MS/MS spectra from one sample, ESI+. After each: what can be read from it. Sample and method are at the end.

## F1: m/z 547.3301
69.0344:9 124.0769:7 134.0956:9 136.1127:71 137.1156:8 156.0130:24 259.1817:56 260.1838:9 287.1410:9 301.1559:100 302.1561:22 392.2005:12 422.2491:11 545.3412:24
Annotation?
Likely formula C32H42N4O4 ([M+H]+, ion C32H43N4O4+). Class: Tetrapyrroles and derivatives. Retention 6.0 min.
Annotated peaks: 422.2491 C30H32NO+; 302.1561 C21H20NO+; 301.1559 C17H21N2O3+; 287.1410 C16H19N2O3+; 259.1817 C16H23N2O+; 136.1127 C9H14N+; 124.0769 C7H10NO+; 69.0344 C4H5O+

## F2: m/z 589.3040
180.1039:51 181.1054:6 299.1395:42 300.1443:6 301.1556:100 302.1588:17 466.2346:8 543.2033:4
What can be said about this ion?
Likely formula C33H40N4O6 ([M+H]+, ion C33H41N4O6+). Class: Tetrapyrroles and derivatives. Retention 6.4 min.
Ranked candidates for C33H40N4O6 [M+H]+: C=CC1=C(C)C(Cc2[nH]c(Cc3[nH]c(CC4NC(=O)C(C)=C4C=C)c(C)c3CCC(=O)O)c(CCC(=O)O)c2C)NC1=O 30%; none of these 70%
Annotated peaks: 466.2346 C26H32N3O5+; 301.1556 C17H21N2O3+; 299.1395 C17H19N2O3+; 180.1039 C10H14NO2+

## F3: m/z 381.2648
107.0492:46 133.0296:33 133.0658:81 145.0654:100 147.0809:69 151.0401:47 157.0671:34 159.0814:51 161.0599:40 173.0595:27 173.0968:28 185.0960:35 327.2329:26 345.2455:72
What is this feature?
Likely formula C22H36O5 ([M+H]+, ion C22H37O5+). Class: Fatty Acyls. Retention 6.5 min.
Ranked candidates for C22H36O5 [M+H]+: 2-(8,9-dihydroxypentadecyl)-6-hydroxybenzoic acid, CCCCCCC(O)C(O)CCCCCCCc1cccc(O)c1C(=O)O (in silico) 8%; 2-(7,8-dihydroxypentadecyl)-6-hydroxybenzoic acid, CCCCCCCC(O)C(O)CCCCCCc1cccc(O)c1C(=O)O 4%; none of these 88%
Annotated peaks: 345.2455 C22H33O3+; 327.2329 C22H31O2+; 185.0960 C13H13O+; 173.0968 C12H13O+; 173.0595 C11H9O2+; 161.0599 C10H9O2+; 159.0814 C11H11O+; 151.0401 C8H7O3+; 147.0809 C10H11O+; 145.0654 C10H9O+; 133.0658 C9H9O+; 133.0296 C8H5O2+; 107.0492 C7H7O+

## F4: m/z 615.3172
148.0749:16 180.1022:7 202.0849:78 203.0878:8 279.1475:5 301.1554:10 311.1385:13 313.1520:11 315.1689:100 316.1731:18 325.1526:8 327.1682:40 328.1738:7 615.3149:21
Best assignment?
Likely formula C33H44N4O6 ([M+Na]+, ion C33H44N4NaO6+). Class: Tetrapyrroles and derivatives. Retention 6.5 min.
Ranked candidates for C33H44N4O6 [M+Na]+: C=CC1=C(C)C(Cc2[nH]c(CC3=C(CCC(=O)O)C(C)C(=CC4NC(=O)C(C)C4CC)N3)c(CCC(=O)O)c2C)NC1=O 14%; none of these 86%
Annotated peaks: 615.3149 precursor; 202.0849 C10H13NNaO2+; 180.1022 C10H14NO2+

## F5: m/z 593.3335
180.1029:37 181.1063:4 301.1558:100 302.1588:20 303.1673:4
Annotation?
Ion formula C33H45N4O6+; adduct and structure open. Class: Tetrapyrroles and derivatives. Retention 6.6 min.
Annotated peaks: 303.1673 C12H23N4O5+; 301.1558 C17H21N2O3+; 180.1029 C10H14NO2+

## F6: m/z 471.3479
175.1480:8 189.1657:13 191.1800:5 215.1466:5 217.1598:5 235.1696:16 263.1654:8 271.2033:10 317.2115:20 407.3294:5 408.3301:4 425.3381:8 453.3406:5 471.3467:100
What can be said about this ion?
Level 3: C30H46O4 | [M+H]+ | enoxolone or isomer | CC1(C(=O)O)CCC2(C)CCC3(C)C(=CC(=O)C4C5(C)CCC(O)C(C)(C)C5CCC43C)C2C1 The isomer CC1(C(=O)O)CCC2(C)CCC3(C)C(=C2C1)CC(=O)C1C2(C)CCC(O)C(C)(C)C2CCC13C fits about as well. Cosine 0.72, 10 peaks. Retention 6.7 min.
Annotated peaks: 471.3467 precursor; 317.2115 C20H29O3+; 263.1654 C16H23O3+; 235.1696 C15H23O2+; 217.1598 C15H21O+; 189.1657 C14H21+; 175.1480 C13H19+

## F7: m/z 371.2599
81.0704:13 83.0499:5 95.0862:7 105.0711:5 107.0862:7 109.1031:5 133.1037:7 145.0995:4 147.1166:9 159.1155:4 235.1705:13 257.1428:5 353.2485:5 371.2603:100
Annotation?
Ion formula C24H35O3+; adduct and structure open. Retention 6.8 min.
Annotated peaks: 371.2603 precursor; 353.2485 C24H33O2+; 235.1705 C15H23O2+; 107.0862 C8H11+; 105.0711 C8H9+; 95.0862 C7H11+; 83.0499 C5H7O+; 81.0704 C6H9+

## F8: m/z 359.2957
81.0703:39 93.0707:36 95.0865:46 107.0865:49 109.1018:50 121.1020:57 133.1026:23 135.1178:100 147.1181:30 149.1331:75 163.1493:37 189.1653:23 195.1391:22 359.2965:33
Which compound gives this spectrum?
Ion formula C24H39O2+; adduct and structure open. Class: Steroids and steroid derivatives. Retention 6.8 min.
Annotated peaks: 359.2965 precursor; 195.1391 C12H19O2+; 189.1653 C14H21+; 163.1493 C12H19+; 149.1331 C11H17+; 147.1181 C11H15+; 135.1178 C10H15+; 133.1026 C10H13+; 121.1020 C9H13+; 109.1018 C8H13+; 107.0865 C8H11+; 95.0865 C7H11+; 93.0707 C7H9+; 81.0703 C6H9+

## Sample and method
Source: Homo sapiens
MS platform: maXis
Preparation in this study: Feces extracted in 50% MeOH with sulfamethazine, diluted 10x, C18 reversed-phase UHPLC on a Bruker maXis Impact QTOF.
Material: feces
Clinical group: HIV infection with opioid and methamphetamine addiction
Treatment: no buffer
Method: C18 RP-UHPLC, Bruker maXis Impact
Extract: 50% methanol
Study: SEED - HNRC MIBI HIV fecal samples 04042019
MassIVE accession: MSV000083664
